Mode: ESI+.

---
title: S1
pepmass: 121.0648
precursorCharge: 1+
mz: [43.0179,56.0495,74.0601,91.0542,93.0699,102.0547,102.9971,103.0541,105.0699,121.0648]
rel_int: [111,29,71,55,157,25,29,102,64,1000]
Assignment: Peaks explained: 103.0541 C8H7+, 93.0699 C7H9+, 43.0179 C2H3O+. Composition C8H9O+; not identified further. Possibly formed in the source. (p = 1.00). Eluted at 89 s. Collision energy 30.

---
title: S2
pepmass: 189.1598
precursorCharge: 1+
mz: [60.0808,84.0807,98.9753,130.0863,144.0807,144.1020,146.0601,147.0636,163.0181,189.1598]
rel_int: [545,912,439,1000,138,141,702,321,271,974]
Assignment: Assigned ions: 130.0863 C6H12NO2+, 84.0807 C5H10N+, 60.0808 C3H10N+. Composition C9H21N2O2+; not identified further. (p = 0.99). Eluted at 90 s. Collision energy 30.

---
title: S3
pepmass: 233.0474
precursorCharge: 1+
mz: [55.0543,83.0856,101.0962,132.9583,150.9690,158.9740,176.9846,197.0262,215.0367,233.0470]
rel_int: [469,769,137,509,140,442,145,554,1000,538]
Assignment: Peaks explained: 215.0367 C9H11O4S+, 197.0262 C9H9O3S+, 132.9583 C3HO4S+, 83.0856 C6H11+. Formula C9H12O5S ([M+H]+), rings plus double bonds: 4. No structure assigned. Eluted at 90 s. Collision energy 30.

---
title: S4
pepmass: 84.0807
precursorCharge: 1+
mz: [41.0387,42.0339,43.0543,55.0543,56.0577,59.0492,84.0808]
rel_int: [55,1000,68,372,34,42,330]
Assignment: Peaks explained: 55.0543 C4H7+, 43.0543 C3H7+, 42.0339 C2H4N+. Composition C5H10N+; not identified further. (p = 0.99). Eluted at 91 s. Collision energy 30.

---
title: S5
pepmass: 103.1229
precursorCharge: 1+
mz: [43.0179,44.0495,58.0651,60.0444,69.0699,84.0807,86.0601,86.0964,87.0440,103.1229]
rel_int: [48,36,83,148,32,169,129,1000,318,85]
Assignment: Assigned ions: 86.0964 C5H12N+, 58.0651 C3H8N+. Cadaverine, NCCCCCN; C5H14N2, [M+H]+. No standard was run. (p = 0.91). Eluted at 92 s. Collision energy 30.
Possible structures for C5H14N2 [M+H]+ (probability): Cadaverine, NCCCCCN, p=0.91 | other, p=0.09

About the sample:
Species: Medicago sativa (alfalfa silage)
Acquired on: Thermo Orbitrap Exploris 120
Study design: Alfalfa silage was prepared with or without a Lactiplantibacillus plantarum BX62 inoculant and analysed by untargeted metabolomics. The study asks whether inoculation changes silage flavonoid content, which is linked to higher milk fat in goats fed the silage.
Treatment: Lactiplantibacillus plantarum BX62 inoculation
Method: positive mode
Material: alfalfa silage
This injection: chromatography: Reversed phase; Phenomenex Kinetex HILIC (50 x 2.1 mm, 2.6 μm); factor: BX62 inoculation
Study: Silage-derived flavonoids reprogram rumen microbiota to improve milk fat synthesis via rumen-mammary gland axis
